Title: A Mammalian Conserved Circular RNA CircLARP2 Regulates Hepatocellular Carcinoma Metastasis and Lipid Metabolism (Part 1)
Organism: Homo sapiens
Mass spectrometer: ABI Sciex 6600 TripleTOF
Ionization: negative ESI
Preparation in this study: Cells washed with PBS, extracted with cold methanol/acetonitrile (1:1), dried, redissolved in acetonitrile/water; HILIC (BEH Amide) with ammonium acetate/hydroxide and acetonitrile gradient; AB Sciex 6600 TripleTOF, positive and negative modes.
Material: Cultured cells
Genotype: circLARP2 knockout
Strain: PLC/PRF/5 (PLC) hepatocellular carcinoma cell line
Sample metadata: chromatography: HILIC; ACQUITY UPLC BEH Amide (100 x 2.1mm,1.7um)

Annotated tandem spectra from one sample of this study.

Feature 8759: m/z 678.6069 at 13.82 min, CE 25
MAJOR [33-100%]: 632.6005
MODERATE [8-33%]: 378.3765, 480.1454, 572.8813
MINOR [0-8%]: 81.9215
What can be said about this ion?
Ion formula C42H80NO5-; adduct and structure open. (p = 0.98).
Annotated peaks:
  m/z 632.6005 C41H78NO3- loss of CH2O2

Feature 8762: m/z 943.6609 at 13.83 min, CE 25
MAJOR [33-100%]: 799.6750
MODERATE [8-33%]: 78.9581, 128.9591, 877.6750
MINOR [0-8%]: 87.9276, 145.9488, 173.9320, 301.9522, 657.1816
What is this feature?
Unassigned.

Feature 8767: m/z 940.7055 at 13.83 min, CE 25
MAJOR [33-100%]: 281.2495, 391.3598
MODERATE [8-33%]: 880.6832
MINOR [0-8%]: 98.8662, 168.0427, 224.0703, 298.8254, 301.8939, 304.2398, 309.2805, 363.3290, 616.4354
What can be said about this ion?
phosphatidylcholine; PC 18:1_26:2; C52H98NO8P; [M+HCOO]-. Double-bond positions are not determined.
Annotated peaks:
  m/z 880.6832 C51H95NO8P- loss of C2H4O2
  m/z 391.3598 C26H47O2-
  m/z 363.3290 C24H43O2-
  m/z 281.2495 C18H33O2-

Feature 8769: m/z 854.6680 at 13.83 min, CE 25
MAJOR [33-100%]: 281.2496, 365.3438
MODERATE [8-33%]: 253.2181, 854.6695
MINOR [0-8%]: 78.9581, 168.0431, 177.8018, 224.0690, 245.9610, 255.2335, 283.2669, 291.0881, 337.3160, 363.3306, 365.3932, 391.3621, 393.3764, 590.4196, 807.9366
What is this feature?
Ion formula C49H93NO8P-; adduct and structure open. Class: Glycerophospholipids. (p = 0.99).
Annotated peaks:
  m/z 854.6695 precursor
  m/z 365.3438 C24H45O2-
  m/z 281.2496 C18H33O2-
  m/z 253.2181 C16H29O2-
  m/z 168.0431 C4H11NO4P-

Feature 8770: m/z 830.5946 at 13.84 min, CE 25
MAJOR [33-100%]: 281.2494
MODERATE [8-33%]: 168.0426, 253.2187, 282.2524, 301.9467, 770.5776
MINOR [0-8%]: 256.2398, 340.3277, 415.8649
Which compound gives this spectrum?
Ion C45H85NO10P-, likely [M+HCOO]- of C44H84NO8P; structure open. Class: Glycerophospholipids. (p = 0.93).
Annotated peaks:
  m/z 281.2494 C18H33O2-
  m/z 253.2187 C16H29O2-

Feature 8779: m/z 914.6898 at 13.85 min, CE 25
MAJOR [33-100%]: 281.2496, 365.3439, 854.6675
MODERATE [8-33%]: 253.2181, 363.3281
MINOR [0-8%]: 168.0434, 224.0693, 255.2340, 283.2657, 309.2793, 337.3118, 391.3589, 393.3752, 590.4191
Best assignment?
Fragments are those of a phosphatidylcholine. Mass fits PC 18:1_24:1, C50H96NO8P, as [M+HCOO]-.
Annotated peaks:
  m/z 854.6675 C49H93NO8P- loss of C2H4O2
  m/z 365.3439 C24H45O2-
  m/z 363.3281 C24H43O2-
  m/z 281.2496 C18H33O2-
  m/z 253.2181 C16H29O2-

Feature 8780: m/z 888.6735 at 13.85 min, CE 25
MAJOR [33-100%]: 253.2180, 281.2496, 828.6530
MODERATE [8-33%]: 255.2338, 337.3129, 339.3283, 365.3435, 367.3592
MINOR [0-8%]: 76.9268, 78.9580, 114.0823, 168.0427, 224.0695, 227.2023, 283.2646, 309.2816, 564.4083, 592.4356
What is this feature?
PC 40:1, C48H94NO8P, [M+HCOO]-; phosphatidylcholine by its class-specific fragments.
Annotated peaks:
  m/z 828.6530 C47H91NO8P- loss of C2H4O2
  m/z 367.3592 C24H47O2-
  m/z 365.3435 C24H45O2-
  m/z 339.3283 C22H43O2-
  m/z 337.3129 C22H41O2-
  m/z 283.2646 C18H35O2-
  m/z 281.2496 C18H33O2-
  m/z 255.2338 C16H31O2-
  m/z 253.2180 C16H29O2-
  m/z 168.0427 C4H11NO4P-

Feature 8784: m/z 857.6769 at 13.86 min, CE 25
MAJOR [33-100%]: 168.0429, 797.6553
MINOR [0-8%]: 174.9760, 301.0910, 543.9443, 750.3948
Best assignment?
[M+HCOO]- of SM 42:2;O2, C47H93N2O6P (rule-based lipid annotation).
Annotated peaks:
  m/z 797.6553 C46H90N2O6P- loss of C2H4O2
  m/z 168.0429 C4H11NO4P-

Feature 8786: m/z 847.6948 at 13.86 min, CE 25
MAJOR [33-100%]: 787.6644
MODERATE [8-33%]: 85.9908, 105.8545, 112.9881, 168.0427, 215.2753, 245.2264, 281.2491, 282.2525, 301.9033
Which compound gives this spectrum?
Unknown.

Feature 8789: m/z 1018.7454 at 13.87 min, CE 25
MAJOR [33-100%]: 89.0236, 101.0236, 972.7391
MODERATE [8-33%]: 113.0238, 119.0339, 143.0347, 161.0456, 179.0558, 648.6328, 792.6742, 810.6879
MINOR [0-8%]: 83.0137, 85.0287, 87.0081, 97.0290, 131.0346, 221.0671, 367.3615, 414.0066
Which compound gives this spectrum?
Ion formula C55H104NO15-; adduct and structure open. Class: Sphingolipids. (p = 0.99).
Annotated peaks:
  m/z 972.7391 C54H102NO13- loss of CH2O2
  m/z 792.6742 C48H90NO7-
  m/z 648.6328 C42H82NO3-
  m/z 221.0671 C8H13O7-
  m/z 179.0558 C6H11O6-
  m/z 161.0456 C6H9O5-
  m/z 143.0347 C6H7O4-
  m/z 131.0346 C5H7O4-
  m/z 113.0238 C5H5O3-
  m/z 97.0290 C5H5O2-
  m/z 87.0081 C3H3O3-

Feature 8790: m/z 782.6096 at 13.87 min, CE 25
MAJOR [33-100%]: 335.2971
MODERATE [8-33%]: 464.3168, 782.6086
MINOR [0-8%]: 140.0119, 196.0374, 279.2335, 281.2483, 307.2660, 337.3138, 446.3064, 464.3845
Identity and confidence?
Ion C45H85NO7P-, likely [M-H]- of C45H86NO7P; structure open. Class: Glycerophospholipids. (p = 0.99).
Annotated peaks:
  m/z 782.6086 precursor
  m/z 464.3168 C23H47NO6P-
  m/z 335.2971 C22H39O2-
  m/z 279.2335 C18H31O2-

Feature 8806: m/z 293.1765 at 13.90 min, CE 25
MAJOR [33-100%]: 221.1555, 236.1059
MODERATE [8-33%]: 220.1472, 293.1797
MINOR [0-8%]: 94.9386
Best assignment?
Ion C17H25O4-, likely [M-H]- of C17H26O4; structure open. (p = 0.99).
Possible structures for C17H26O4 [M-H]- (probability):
  18% CC(C)(C)C1=CC(O)(CCC(=O)O)C=C(C(C)(C)C)C1=O
  4% CCOC(=O)C1=CC(O)(C(C)(C)C)C(=O)C(C(C)(C)C)=C1
  4% (3,5-ditert-butyl-4-hydroxyphenyl) 3-hydroxypropanoate, CC(C)(C)c1cc(OC(=O)CCO)cc(C(C)(C)C)c1O
  74% other
Annotated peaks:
  m/z 293.1797 precursor
  m/z 236.1059 C13H16O4-•
  m/z 221.1555 C14H21O2- loss of C3H4O2
  m/z 220.1472 C14H20O2-•

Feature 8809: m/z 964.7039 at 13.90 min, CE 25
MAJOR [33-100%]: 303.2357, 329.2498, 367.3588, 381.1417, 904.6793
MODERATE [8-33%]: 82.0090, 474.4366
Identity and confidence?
Lipid: PC 22:5_24:0 (C54H98NO8P, [M+HCOO]-). Double-bond positions are not determined.
Annotated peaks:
  m/z 367.3588 C24H47O2-
  m/z 329.2498 C22H33O2-

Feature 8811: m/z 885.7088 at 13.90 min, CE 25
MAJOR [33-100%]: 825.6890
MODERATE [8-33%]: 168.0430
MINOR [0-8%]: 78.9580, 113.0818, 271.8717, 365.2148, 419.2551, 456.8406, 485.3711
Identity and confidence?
SM 44:2;O2, C49H97N2O6P, [M+HCOO]-; sphingomyelin by its class-specific fragments. Sum composition; the individual chains are not resolved.
Annotated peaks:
  m/z 825.6890 C48H94N2O6P- loss of C2H4O2
  m/z 168.0430 C4H11NO4P-

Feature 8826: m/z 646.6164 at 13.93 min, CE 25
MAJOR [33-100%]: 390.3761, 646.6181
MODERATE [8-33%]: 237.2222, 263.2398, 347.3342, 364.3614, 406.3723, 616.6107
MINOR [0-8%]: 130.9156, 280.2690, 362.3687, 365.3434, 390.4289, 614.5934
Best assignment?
Ion formula C42H80NO3-; adduct and structure open. Class: Sphingolipids. (p = 1.00).
Annotated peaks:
  m/z 646.6181 precursor
  m/z 390.3761 C26H48NO-
  m/z 365.3434 C24H45O2-
  m/z 263.2398 C18H31O-
  m/z 237.2222 C16H29O-

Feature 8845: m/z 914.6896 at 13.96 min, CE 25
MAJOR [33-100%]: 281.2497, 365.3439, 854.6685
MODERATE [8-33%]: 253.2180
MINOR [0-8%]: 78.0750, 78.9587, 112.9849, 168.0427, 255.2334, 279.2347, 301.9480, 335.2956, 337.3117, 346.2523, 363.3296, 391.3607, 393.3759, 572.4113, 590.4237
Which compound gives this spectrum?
Level 3: PC 18:1_24:1 | C50H96NO8P | [M+HCOO]-. Double-bond positions are not determined.
Annotated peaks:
  m/z 854.6685 C49H93NO8P- loss of C2H4O2
  m/z 393.3759 C26H49O2-
  m/z 365.3439 C24H45O2-
  m/z 281.2497 C18H33O2-
  m/z 255.2334 C16H31O2-
  m/z 253.2180 C16H29O2-

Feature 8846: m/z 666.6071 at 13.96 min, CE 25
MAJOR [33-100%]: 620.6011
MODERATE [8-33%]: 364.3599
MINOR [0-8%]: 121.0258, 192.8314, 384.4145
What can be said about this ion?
Ion formula C41H80NO5-; adduct and structure open. (p = 0.99).
Annotated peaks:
  m/z 620.6011 C40H78NO3- loss of CH2O2
  m/z 364.3599 C24H46NO-

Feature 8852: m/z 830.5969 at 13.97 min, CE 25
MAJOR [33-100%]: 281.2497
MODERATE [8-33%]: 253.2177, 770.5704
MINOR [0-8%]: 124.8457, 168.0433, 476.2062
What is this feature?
phosphatidylcholine; PC 18:1_18:1; C44H84NO8P; [M+HCOO]-.
Annotated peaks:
  m/z 476.2062 C21H35NO9P-
  m/z 281.2497 C18H33O2-
  m/z 253.2177 C16H29O2-
  m/z 168.0433 C4H11NO4P-

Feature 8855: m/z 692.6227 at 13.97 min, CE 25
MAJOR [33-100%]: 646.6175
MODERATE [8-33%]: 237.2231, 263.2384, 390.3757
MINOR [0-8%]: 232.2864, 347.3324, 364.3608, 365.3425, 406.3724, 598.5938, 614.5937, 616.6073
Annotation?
Ion formula C43H82NO5-; adduct and structure open. Class: Sphingolipids. (p = 1.00).
Annotated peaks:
  m/z 646.6175 C42H80NO3- loss of CH2O2
  m/z 616.6073 C41H78NO2- loss of C2H4O3
  m/z 390.3757 C26H48NO-
  m/z 347.3324 C24H43O-
  m/z 263.2384 C18H31O-
  m/z 237.2231 C16H29O-

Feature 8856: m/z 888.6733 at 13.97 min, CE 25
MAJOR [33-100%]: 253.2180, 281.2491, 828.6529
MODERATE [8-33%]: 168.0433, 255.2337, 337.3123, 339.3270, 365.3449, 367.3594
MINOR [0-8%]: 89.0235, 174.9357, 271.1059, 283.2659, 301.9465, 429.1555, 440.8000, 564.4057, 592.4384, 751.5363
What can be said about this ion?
PC 40:1, C48H94NO8P, [M+HCOO]-; phosphatidylcholine by its class-specific fragments.
Annotated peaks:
  m/z 828.6529 C47H91NO8P- loss of C2H4O2
  m/z 367.3594 C24H47O2-
  m/z 339.3270 C22H43O2-
  m/z 337.3123 C22H41O2-
  m/z 283.2659 C18H35O2-
  m/z 281.2491 C18H33O2-
  m/z 255.2337 C16H31O2-
  m/z 253.2180 C16H29O2-
  m/z 168.0433 C4H11NO4P-

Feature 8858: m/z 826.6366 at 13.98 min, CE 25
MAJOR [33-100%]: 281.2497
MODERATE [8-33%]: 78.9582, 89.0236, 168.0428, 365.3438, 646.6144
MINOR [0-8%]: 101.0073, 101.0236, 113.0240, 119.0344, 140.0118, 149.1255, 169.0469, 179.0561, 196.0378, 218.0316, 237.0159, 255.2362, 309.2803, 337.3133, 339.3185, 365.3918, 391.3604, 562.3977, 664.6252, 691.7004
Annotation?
Fragments are those of a phosphatidylethanolamine. Mass fits PE 18:1_24:1, C47H90NO8P, as [M-H]-. Chain lengths come from the fragments; sn-positions and double-bond positions are open.
Annotated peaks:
  m/z 365.3438 C24H45O2-
  m/z 309.2803 C20H37O2-
  m/z 281.2497 C18H33O2-
  m/z 168.0428 C4H11NO4P-
  m/z 140.0118 C2H7NO4P-
  m/z 119.0344 C4H7O4-
  m/z 113.0240 C5H5O3-

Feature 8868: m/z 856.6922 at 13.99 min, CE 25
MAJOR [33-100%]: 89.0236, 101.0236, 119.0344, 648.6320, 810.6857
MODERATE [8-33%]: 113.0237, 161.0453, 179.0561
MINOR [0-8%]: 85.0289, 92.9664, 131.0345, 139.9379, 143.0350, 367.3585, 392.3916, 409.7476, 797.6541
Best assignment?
Ion formula C49H94NO10-; adduct and structure open. (p = 0.99).
Annotated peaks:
  m/z 810.6857 C48H92NO8- loss of CH2O2
  m/z 797.6541 C47H89O9- loss of C2H5NO
  m/z 648.6320 C42H82NO3-
  m/z 392.3916 C26H50NO-
  m/z 367.3585 C24H47O2-
  m/z 179.0561 C6H11O6-
  m/z 161.0453 C6H9O5-
  m/z 143.0350 C6H7O4-
  m/z 131.0345 C5H7O4-
  m/z 119.0344 C4H7O4-
  m/z 85.0289 C4H5O2-
